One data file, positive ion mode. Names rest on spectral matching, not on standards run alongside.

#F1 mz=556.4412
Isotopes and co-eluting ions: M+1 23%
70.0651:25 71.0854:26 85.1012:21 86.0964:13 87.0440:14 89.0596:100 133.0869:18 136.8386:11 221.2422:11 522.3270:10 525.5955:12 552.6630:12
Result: The ion is C28H62NO9+. Likely class: Organooxygen compounds. Estimated probability 0.99. Observed at 49 s. Collision energy 50.
Peak formulas, by exact mass: 89.0596: C4H9O2+ | 87.0440: C4H7O2+ | 85.1012: C6H13+ | 71.0854: C5H11+

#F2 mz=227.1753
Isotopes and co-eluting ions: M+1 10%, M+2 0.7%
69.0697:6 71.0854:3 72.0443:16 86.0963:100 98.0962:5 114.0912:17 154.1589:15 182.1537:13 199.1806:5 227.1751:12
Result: The ion is C12H23N2O2+. Likely class: Carboxylic acids and derivatives. Estimated probability 1.00. Observed at 49 s. Collision energy 50.
Peak formulas, by exact mass: 227.1751: precursor | 199.1806: C11H23N2O+ loss of CO | 182.1537: C11H20NO+ loss of CH3NO | 154.1589: C10H20N+ loss of C2H3NO2 | 114.0912: C6H12NO+ loss of C6H11NO | 98.0962: C6H12N+ loss of C6H11NO2 | 86.0963: C5H12N+ loss of C7H11NO2 | 72.0443: C3H6NO+ loss of C9H17NO | 69.0697: C5H9+ loss of C7H14N2O2

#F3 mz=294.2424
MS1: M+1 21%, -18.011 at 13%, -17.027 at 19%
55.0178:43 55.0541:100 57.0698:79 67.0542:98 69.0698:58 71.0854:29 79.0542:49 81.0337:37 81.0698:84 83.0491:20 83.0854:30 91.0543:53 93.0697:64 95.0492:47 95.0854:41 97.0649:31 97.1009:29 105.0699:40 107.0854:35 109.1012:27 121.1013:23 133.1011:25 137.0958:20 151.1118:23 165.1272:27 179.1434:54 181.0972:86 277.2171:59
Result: The ion is C18H32NO2+. Estimated probability 0.95. Observed at 50 s. Collision energy 50.
Peak formulas, by exact mass: 179.1434: C12H19O+ loss of C6H13NO | 165.1272: C11H17O+ loss of C7H15NO | 151.1118: C10H15O+ loss of C8H17NO | 137.0958: C9H13O+ loss of C9H19NO | 133.1011: C10H13+ loss of C8H19NO2 | 121.1013: C9H13+ loss of C9H19NO2 | 109.1012: C8H13+ loss of C10H19NO2 | 107.0854: C8H11+ loss of C10H21NO2 | 105.0699: C8H9+ loss of C10H23NO2 | 97.1009: C7H13+ loss of C11H19NO2 | 97.0649: C6H9O+ loss of C12H23NO | 95.0854: C7H11+ loss of C11H21NO2 | 95.0492: C6H7O+ loss of C12H25NO | 93.0697: C7H9+ | 91.0543: C7H7+ | 83.0854: C6H11+ | 83.0491: C5H7O+ | 81.0698: C6H9+ | 81.0337: C5H5O+ | 79.0542: C6H7+ | 71.0854: C5H11+ | 69.0698: C5H9+ | 67.0542: C5H7+ | 57.0698: C4H9+ | 55.0541: C4H7+ | 55.0178: C3H3O+

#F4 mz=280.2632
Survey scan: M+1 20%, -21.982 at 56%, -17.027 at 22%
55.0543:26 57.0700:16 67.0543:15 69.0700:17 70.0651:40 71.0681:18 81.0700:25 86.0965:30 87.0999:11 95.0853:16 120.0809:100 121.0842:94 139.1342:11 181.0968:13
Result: The ion is C18H34NO+. Estimated probability 0.93. Observed at 50 s. Collision energy 50.
Peak formulas, by exact mass: 120.0809: C8H10N+ loss of C10H24O | 95.0853: C7H11+ loss of C11H23NO | 86.0965: C5H12N+ loss of C13H22O | 81.0700: C6H9+ loss of C12H25NO | 70.0651: C4H8N+ | 69.0700: C5H9+ | 67.0543: C5H7+ | 57.0700: C4H9+ | 55.0543: C4H7+

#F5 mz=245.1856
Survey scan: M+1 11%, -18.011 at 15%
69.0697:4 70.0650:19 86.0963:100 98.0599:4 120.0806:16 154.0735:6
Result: Likely formula C12H24N2O3 ([M+H]+, ion C12H25N2O3+). Likely class: Carboxylic acids and derivatives. Estimated probability 0.99. Observed at 52 s. Collision energy 50.
Chance of each structure for C12H24N2O3 [M+H]+: Isoleucylisoleucine, CCC(C)C(N)C(=O)NC(C(=O)O)C(C)CC, p=8% | H-Leu-Ile-OH, CCC(C)C(NC(=O)C(N)CC(C)C)C(=O)O, p=6% | Leucylleucine, CC(C)CC(N)C(=O)NC(CC(C)C)C(=O)O, p=5% | H-Ile-Leu-OH, CCC(C)C(N)C(=O)NC(CC(C)C)C(=O)O, p=4% | something else, p=77%
Peak formulas, by exact mass: 120.0806: C8H10N+ loss of C4H15NO3 | 98.0599: C5H8NO+ loss of C7H17NO2 | 86.0963: C5H12N+ loss of C7H13NO3 | 70.0650: C4H8N+ loss of C8H17NO3 | 69.0697: C5H9+ loss of C7H16N2O3

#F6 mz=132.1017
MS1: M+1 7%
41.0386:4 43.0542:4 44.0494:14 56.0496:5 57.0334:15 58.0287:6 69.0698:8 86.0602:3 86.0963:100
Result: C6H13NO2, [M+H]+: Leucine or an isomer (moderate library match). CC(C)CC(N)C(=O)O Ambiguous: Norleucine (CCCCC(N)C(=O)O) fits too. (Organic acids and derivatives / Carboxylic acids and derivatives). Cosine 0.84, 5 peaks. Observed at 53 s. Collision energy 50.
Peak formulas, by exact mass: 86.0963: C5H12N+ loss of CH2O2 | 69.0698: C5H9+ loss of CH5NO2 | 44.0494: C2H6N+ loss of C4H8O2 | 43.0542: C3H7+ loss of C3H7NO2 | 41.0386: C3H5+ loss of C3H9NO2

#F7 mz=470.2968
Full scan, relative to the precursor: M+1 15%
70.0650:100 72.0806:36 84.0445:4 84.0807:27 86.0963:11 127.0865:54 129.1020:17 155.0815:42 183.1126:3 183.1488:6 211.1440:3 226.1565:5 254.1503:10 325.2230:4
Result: Likely formula C22H39N5O6 ([M+H]+, ion C22H40N5O6+). Likely class: Polypeptides. Estimated probability 0.98. Observed at 53 s. Collision energy 50.
Chance of each structure for C22H39N5O6 [M+H]+: CC(C)C(NC(=O)C(NC(=O)C(NC(=O)C1CCCN1C(=O)CN)C(C)C)C(C)C)C(=O)O (in silico), p=21% | something else, p=79%
Peak formulas, by exact mass: 254.1503: C12H20N3O3+ | 183.1488: C10H19N2O+ | 155.0815: C7H11N2O2+ | 129.1020: C6H13N2O+ | 127.0865: C6H11N2O+ | 86.0963: C5H12N+ | 84.0807: C5H10N+ | 72.0806: C4H10N+ | 70.0650: C4H8N+

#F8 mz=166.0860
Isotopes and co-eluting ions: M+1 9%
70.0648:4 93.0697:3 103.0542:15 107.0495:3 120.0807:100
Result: Phenylalanine, C9H11NO2, [M+H]+, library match (level 2). SMILES c1ccccc1CC(N)C(=O)O. Class: Carboxylic acids and derivatives. Observed at 53 s. Collision energy 50.
Peak formulas, by exact mass: 120.0807: C8H10N+ loss of CH2O2 | 107.0495: C7H7O+ loss of C2H5NO | 103.0542: C8H7+ loss of CH5NO2 | 93.0697: C7H9+ loss of C2H3NO2

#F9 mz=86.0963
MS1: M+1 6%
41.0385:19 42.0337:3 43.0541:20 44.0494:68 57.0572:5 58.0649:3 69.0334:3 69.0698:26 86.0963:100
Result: The ion is C5H12N+. Possibly formed in the source. Estimated probability 1.00. Observed at 53 s. Collision energy 50.
Peak formulas, by exact mass: 86.0963: precursor | 69.0698: C5H9+ loss of NH3 | 58.0649: C3H8N+ loss of C2H4 | 44.0494: C2H6N+ loss of C3H6 | 43.0541: C3H7+ loss of C2H5N | 42.0337: C2H4N+ loss of C3H8 | 41.0385: C3H5+ loss of C2H7N

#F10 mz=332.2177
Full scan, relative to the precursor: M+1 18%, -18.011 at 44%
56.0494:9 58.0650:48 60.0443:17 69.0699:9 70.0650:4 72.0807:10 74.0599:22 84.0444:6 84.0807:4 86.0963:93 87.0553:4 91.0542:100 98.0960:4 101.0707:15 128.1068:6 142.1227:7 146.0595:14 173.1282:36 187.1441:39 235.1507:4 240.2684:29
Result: Likely formula C15H29N3O5 ([M+H]+, ion C15H30N3O5+). Likely class: Carboxylic acids and derivatives. Estimated probability 0.98. Observed at 53 s. Collision energy 50.
Peak formulas, by exact mass: 187.1441: C9H19N2O2+ loss of C6H11NO3 | 173.1282: C8H17N2O2+ loss of C7H13NO3 | 146.0595: C9H8NO+ loss of C6H22N2O4 | 142.1227: C8H16NO+ loss of C7H14N2O4 | 128.1068: C7H14NO+ | 101.0707: C4H9N2O+ | 91.0542: C7H7+ | 87.0553: C3H7N2O+ | 86.0963: C5H12N+ | 84.0444: C4H6NO+ | 74.0599: C3H8NO+ | 72.0807: C4H10N+ | 69.0699: C5H9+ | 60.0443: C2H6NO+ | 58.0650: C3H8N+ | 56.0494: C3H6N+

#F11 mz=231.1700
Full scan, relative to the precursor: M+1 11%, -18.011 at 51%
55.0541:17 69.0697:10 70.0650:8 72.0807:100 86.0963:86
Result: Level 3: C11H22N2O3 | [M+H]+ | ValylIsoleucine or isomer | CCC(C)C(NC(=O)C(N)C(C)C)C(=O)O. Compound class: Carboxylic acids and derivatives. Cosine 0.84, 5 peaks. Observed at 54 s. Collision energy 50.
Peak formulas, by exact mass: 86.0963: C5H12N+ loss of C6H11NO3 | 72.0807: C4H10N+ loss of C7H13NO3 | 70.0650: C4H8N+ loss of C7H15NO3 | 55.0541: C4H7+ loss of C7H16N2O3

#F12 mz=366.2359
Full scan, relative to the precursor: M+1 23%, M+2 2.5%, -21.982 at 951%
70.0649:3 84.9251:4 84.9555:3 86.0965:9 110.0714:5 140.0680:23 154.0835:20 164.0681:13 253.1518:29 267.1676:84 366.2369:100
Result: Likely formula C17H33N3O4 ([M+Na]+, ion C17H33N3NaO4+). Estimated probability 1.00. Observed at 54 s. Collision energy 50.
Peak formulas, by exact mass: 366.2369: precursor | 267.1676: C12H24N2NaO3+ loss of C5H9NO | 253.1518: C11H22N2NaO3+ loss of C6H11NO | 164.0681: C7H11NNaO2+ | 154.0835: C6H13NNaO2+ | 140.0680: C5H11NNaO2+ | 110.0714: C5H8N3+ | 86.0965: C5H12N+

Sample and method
Source: Escherichia coli
Acquired on: Thermo Orbitrap Exploris 240
Sample: dose: 4x MIC; material: culture supernatant; strain: clinical isolate; time: 0 h
Data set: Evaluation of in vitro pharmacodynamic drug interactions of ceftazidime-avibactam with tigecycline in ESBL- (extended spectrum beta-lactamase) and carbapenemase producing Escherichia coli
